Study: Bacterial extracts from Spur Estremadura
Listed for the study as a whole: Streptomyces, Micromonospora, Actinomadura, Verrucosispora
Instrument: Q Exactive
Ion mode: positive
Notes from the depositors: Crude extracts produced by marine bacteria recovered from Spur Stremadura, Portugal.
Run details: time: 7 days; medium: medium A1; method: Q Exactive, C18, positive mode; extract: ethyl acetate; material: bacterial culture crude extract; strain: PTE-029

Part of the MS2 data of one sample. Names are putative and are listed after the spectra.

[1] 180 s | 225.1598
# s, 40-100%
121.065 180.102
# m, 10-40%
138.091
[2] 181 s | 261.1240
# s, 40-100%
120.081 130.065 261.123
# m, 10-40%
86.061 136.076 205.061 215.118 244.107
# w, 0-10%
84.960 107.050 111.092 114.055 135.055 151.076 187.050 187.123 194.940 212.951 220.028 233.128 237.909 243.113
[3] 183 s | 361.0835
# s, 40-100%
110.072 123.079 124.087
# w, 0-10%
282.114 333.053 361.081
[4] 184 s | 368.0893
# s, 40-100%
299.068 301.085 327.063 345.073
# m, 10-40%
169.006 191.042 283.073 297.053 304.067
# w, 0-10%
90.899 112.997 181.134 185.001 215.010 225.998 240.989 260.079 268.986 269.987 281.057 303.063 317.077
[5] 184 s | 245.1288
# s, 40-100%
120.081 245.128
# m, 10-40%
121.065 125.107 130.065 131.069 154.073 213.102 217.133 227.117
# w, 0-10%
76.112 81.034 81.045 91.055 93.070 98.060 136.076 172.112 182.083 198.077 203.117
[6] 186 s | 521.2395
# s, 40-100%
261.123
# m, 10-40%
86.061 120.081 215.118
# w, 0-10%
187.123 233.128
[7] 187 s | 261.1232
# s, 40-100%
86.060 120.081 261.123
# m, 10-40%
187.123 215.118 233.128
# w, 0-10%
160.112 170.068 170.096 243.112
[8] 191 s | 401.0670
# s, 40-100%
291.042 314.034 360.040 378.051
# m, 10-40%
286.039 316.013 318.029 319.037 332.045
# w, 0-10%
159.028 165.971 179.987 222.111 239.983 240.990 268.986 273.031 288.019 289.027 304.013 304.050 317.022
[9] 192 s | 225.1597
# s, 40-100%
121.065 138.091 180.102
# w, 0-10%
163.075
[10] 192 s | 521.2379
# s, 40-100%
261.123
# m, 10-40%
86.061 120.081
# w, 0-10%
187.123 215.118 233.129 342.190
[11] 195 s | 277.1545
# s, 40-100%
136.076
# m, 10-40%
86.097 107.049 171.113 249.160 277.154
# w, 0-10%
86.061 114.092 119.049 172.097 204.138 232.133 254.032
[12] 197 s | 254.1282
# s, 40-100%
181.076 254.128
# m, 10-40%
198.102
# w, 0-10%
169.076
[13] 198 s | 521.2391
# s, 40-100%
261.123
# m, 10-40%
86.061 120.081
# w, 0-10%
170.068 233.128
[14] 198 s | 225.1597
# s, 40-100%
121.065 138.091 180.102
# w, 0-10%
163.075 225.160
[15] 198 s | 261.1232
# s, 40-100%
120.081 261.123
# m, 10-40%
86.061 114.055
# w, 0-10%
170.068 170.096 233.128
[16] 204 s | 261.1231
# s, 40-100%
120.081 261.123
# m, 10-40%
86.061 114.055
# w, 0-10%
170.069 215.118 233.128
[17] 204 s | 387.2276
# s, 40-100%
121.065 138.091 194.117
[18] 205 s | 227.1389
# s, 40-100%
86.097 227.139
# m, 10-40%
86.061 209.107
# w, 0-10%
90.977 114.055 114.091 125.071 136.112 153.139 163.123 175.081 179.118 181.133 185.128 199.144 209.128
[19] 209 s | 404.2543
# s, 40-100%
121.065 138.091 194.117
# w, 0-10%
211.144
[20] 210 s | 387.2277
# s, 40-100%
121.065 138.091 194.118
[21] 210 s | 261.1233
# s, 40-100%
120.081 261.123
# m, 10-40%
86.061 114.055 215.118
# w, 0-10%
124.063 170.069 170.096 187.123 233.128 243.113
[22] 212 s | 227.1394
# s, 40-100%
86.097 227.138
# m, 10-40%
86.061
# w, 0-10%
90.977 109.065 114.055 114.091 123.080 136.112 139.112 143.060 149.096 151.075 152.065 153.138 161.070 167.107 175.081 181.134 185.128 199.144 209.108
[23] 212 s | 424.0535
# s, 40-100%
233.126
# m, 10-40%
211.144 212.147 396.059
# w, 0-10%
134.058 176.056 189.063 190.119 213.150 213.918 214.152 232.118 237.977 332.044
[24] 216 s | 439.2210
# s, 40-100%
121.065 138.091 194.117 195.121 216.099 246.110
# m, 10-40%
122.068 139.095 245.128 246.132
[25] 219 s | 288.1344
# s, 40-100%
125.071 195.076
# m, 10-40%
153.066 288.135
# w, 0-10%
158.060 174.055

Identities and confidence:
1 (225.1598): The ion is C12H21N2O2+. Class: Phenols.
Peaks: m/z 121.065 C8H9O+; m/z 138.091 C8H12NO+ (loss of C4H9NO); m/z 180.102 C10H14NO2+ (loss of C2H7N)
Possible structures for C12H17NO2 [M+NH4]+ (probability): C4 0 N-Acyl Tyramine, CCCC(=O)NCCc1ccc(O)cc1: 0.20; other: 0.80
2 (261.1240): The ion is C14H17N2O3+.
Peaks: m/z 86.061 C4H8NO+; m/z 111.092 C6H11N2+; m/z 114.055 C5H8NO2+; m/z 120.081 C8H10N+; m/z 130.065 C9H8N+; m/z 135.055 C7H7N2O+; m/z 136.076 C8H10NO+; m/z 151.076 C9H11O2+; m/z 187.050 C10H7N2O2+ (loss of C4H10O); m/z 187.123 C12H15N2+ (loss of C2H2O3); m/z 205.061 C10H9N2O3+ (loss of C4H8); m/z 215.118 C13H15N2O+ (loss of CH2O2); m/z 233.128 C13H17N2O2+ (loss of CO); m/z 243.113 C14H15N2O2+ (loss of H2O); m/z 261.123 C14H17N2O3+ (precursor)
3 (361.0835): Not annotated.
4 (368.0893): Not annotated.
5 (245.1288): C14H17N2O2+; most likely C14H16N2O2 as [M+H]+. No structure assigned. Class: Carboxylic acids and derivatives.
Peaks: m/z 81.034 C5H5O+; m/z 91.055 C7H7+; m/z 93.070 C7H9+; m/z 98.060 C5H8NO+; m/z 120.081 C8H10N+; m/z 121.065 C8H9O+; m/z 125.107 C7H13N2+; m/z 130.065 C9H8N+; m/z 136.076 C8H10NO+; m/z 154.073 C7H10N2O2+•; m/z 172.112 C12H14N+ (loss of C2H3NO2); m/z 203.117 C12H15N2O+ (loss of C2H2O); m/z 213.102 C13H13N2O+ (loss of CH4O); m/z 217.133 C13H17N2O+ (loss of CO); m/z 227.117 C14H15N2O+ (loss of H2O); m/z 245.128 C14H17N2O2+ (precursor)
Possible structures (probability): cyclo(L-Phe-D-Pro), O=C1NC(Cc2ccccc2)C(=O)N2CCCC12 as [M+H]+: 0.48; Prolylyphenylalanine, O=C(O)C(Cc1ccccc1)NC(=O)C1CCCN1 as [M+H-H2O]+: 0.03; other: 0.49
6 (521.2395): The ion is C28H33N4O6+. Class: Carboxylic acids and derivatives.
Peaks: m/z 86.061 C4H8NO+; m/z 120.081 C8H10N+; m/z 187.123 C12H15N2+; m/z 215.118 C13H15N2O+; m/z 233.128 C13H17N2O2+; m/z 261.123 C14H17N2O3+
7 (261.1232): Level 3: C14H16N2O3 | [M+H]+ | cyclo(-L-Phe-D-6-Hyp) or isomer | O=C1C(Cc2ccccc2)NC(=O)C2(O)CCCN12.
Peaks: m/z 86.060 C4H8NO+; m/z 120.081 C8H10N+; m/z 160.112 C11H14N+; m/z 170.096 C12H12N+ (loss of C2H5NO3); m/z 187.123 C12H15N2+ (loss of C2H2O3); m/z 215.118 C13H15N2O+ (loss of CH2O2); m/z 261.123 C14H17N2O3+ (precursor)
8 (401.0670): Not annotated.
9 (225.1597): The ion is C12H21N2O2+. Class: Phenols.
Peaks: m/z 121.065 C8H9O+; m/z 138.091 C8H12NO+ (loss of C4H9NO); m/z 180.102 C10H14NO2+ (loss of C2H7N)
Possible structures for C12H17NO2 [M+NH4]+ (probability): C4 0 N-Acyl Tyramine, CCCC(=O)NCCc1ccc(O)cc1: 0.20; other: 0.80
10 (521.2379): The ion is C28H33N4O6+.
Peaks: m/z 86.061 C4H8NO+; m/z 120.081 C8H10N+; m/z 187.123 C12H15N2+; m/z 215.118 C13H15N2O+; m/z 233.129 C13H17N2O2+; m/z 261.123 C14H17N2O3+
11 (277.1545): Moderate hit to Cyclo(Tyr-Leu), CC(C)CC1NC(=O)C(Cc2ccc(O)cc2)NC1=O; C15H20N2O3 as [M+H]+. The formula is firmer than the structure. Class: Carboxylic acids and derivatives.
Peaks: m/z 86.097 C5H12N+; m/z 107.049 C7H7O+; m/z 114.092 C6H12NO+; m/z 119.049 C8H7O+; m/z 136.076 C8H10NO+; m/z 171.113 C8H15N2O2+; m/z 204.138 C13H18NO+ (loss of C2H3NO2); m/z 232.133 C14H18NO2+ (loss of CH3NO); m/z 249.160 C14H21N2O2+ (loss of CO); m/z 277.154 C15H21N2O3+ (precursor)
12 (254.1282): C15H16N3O+; most likely C15H15N3O as [M+H]+. No structure assigned.
Peaks: m/z 169.076 C11H9N2+ (loss of C4H7NO); m/z 181.076 C12H9N2+ (loss of C3H7NO); m/z 198.102 C12H12N3+ (loss of C3H4O); m/z 254.128 C15H16N3O+ (precursor)
Possible structures for C15H15N3O [M+H]+ (probability): CCC(=O)NCc1nccc2c1[nH]c1ccccc12 (in silico): 0.17; other: 0.83
13 (521.2391): The ion is C28H33N4O6+.
Peaks: m/z 86.061 C4H8NO+; m/z 120.081 C8H10N+; m/z 233.128 C13H17N2O2+; m/z 261.123 C14H17N2O3+
14 (225.1597): The ion is C12H21N2O2+. Class: Phenols.
Peaks: m/z 121.065 C8H9O+; m/z 138.091 C8H12NO+ (loss of C4H9NO); m/z 180.102 C10H14NO2+ (loss of C2H7N); m/z 225.160 C12H21N2O2+ (precursor)
15 (261.1232): Formula C14H16N2O3, ion [M+H]+. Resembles cyclo(Phe-4-Hyp) (O=C1NC(Cc2ccccc2)C(=O)N2CC(O)CC12) but not peak for peak; possibly an isomer. Alternative with the same formula: cyclo(-L-Phe-D-6-Hyp) (O=C1C(Cc2ccccc2)NC(=O)C2(O)CCCN12).
Peaks: m/z 114.055 C5H8NO2+; m/z 120.081 C8H10N+; m/z 233.128 C13H17N2O2+ (loss of CO); m/z 261.123 C14H17N2O3+ (precursor)
16 (261.1231): The ion is C14H17N2O3+. Class: Carboxylic acids and derivatives.
Peaks: m/z 86.061 C4H8NO+; m/z 114.055 C5H8NO2+; m/z 120.081 C8H10N+; m/z 215.118 C13H15N2O+ (loss of CH2O2); m/z 233.128 C13H17N2O2+ (loss of CO); m/z 261.123 C14H17N2O3+ (precursor)
17 (387.2276): The ion is C22H31N2O4+.
Peaks: m/z 121.065 C8H9O+; m/z 138.091 C8H12NO+; m/z 194.117 C11H16NO2+
18 (227.1389): C11H19N2O3+; most likely C11H18N2O3 as [M+H]+. No structure assigned. Class: Carboxylic acids and derivatives.
Peaks: m/z 86.061 C4H8NO+; m/z 86.097 C5H12N+; m/z 114.055 C5H8NO2+; m/z 114.091 C6H12NO+; m/z 125.071 C6H9N2O+; m/z 136.112 C9H14N+ (loss of C2H5NO3); m/z 153.139 C9H17N2+ (loss of C2H2O3); m/z 163.123 C10H15N2+ (loss of CH2O2 + H2O); m/z 179.118 C10H15N2O+ (loss of CH4O2); m/z 181.133 C10H17N2O+ (loss of CH2O2); m/z 185.128 C9H17N2O2+ (loss of C2H2O); m/z 199.144 C10H19N2O2+ (loss of CO); m/z 209.128 C11H17N2O2+ (loss of H2O); m/z 227.139 C11H19N2O3+ (precursor)
Possible structures for C11H18N2O3 [M+H]+ (probability): CC(C)CC1NC(=O)C2C(O)CCN2C1=O: 0.27; cyclo(L-Leu-L-4-Hyp), CC(C)CC1NC(=O)C2CC(O)CN2C1=O: 0.12; cyclo(2-Hydroxy-Pro-Leu), CC(C)CC1NC(=O)C2(O)CCCN2C1=O: 0.09; CCC(C)C1NC(=O)C2C(O)CCN2C1=O: 0.06; CC(C)CC1N=C(O)C2CCC(O)N2C1=O: 0.06; other: 0.40
19 (404.2543): The ion is C22H34N3O4+. Another ion of the same compound would help confirm this.
Peaks: m/z 121.065 C8H9O+; m/z 138.091 C8H12NO+; m/z 194.117 C11H16NO2+; m/z 211.144 C11H19N2O2+
20 (387.2277): The ion is C22H31N2O4+.
Peaks: m/z 121.065 C8H9O+; m/z 138.091 C8H12NO+; m/z 194.118 C11H16NO2+
21 (261.1233): The ion is C14H17N2O3+. Class: Carboxylic acids and derivatives.
Peaks: m/z 86.061 C4H8NO+; m/z 114.055 C5H8NO2+; m/z 120.081 C8H10N+; m/z 170.096 C12H12N+ (loss of C2H5NO3); m/z 187.123 C12H15N2+ (loss of C2H2O3); m/z 215.118 C13H15N2O+ (loss of CH2O2); m/z 233.128 C13H17N2O2+ (loss of CO); m/z 243.113 C14H15N2O2+ (loss of H2O); m/z 261.123 C14H17N2O3+ (precursor)
22 (227.1394): C11H19N2O3+; most likely C11H18N2O3 as [M+H]+. No structure assigned. Class: Carboxylic acids and derivatives.
Peaks: m/z 86.061 C4H8NO+; m/z 86.097 C5H12N+; m/z 114.055 C5H8NO2+; m/z 114.091 C6H12NO+; m/z 123.080 C8H11O+; m/z 136.112 C9H14N+ (loss of C2H5NO3); m/z 139.112 C9H15O+ (loss of C2H4N2O2); m/z 149.096 C10H13O+ (loss of CH6N2O2); m/z 151.075 C9H11O2+ (loss of C2H8N2O); m/z 153.138 C9H17N2+ (loss of C2H2O3); m/z 161.070 C9H9N2O+ (loss of C2H10O2); m/z 167.107 C10H15O2+ (loss of CH4N2O); m/z 181.134 C10H17N2O+ (loss of CH2O2); m/z 185.128 C9H17N2O2+ (loss of C2H2O); m/z 199.144 C10H19N2O2+ (loss of CO); m/z 227.138 C11H19N2O3+ (precursor)
Possible structures for C11H18N2O3 [M+H]+ (probability): CC(C)CC1NC(=O)C2C(O)CCN2C1=O: 0.25; cyclo(L-Leu-L-4-Hyp), CC(C)CC1NC(=O)C2CC(O)CN2C1=O: 0.15; CCC(C)C1NC(=O)C2CC(O)CN2C1=O: 0.06; CCC(C)C1NC(=O)C2C(O)CCN2C1=O: 0.05; CC(C)CC1N=C(O)C2CCC(O)N2C1=O: 0.05; other: 0.44
23 (424.0535): Unknown.
24 (439.2210): No confident match or formula.
25 (288.1344): The ion is C15H18N3O3+.
Peaks: m/z 125.071 C6H9N2O+; m/z 153.066 C7H9N2O2+; m/z 174.055 C10H8NO2+; m/z 195.076 C9H11N2O3+ (loss of C6H7N); m/z 288.135 C15H18N3O3+ (precursor)
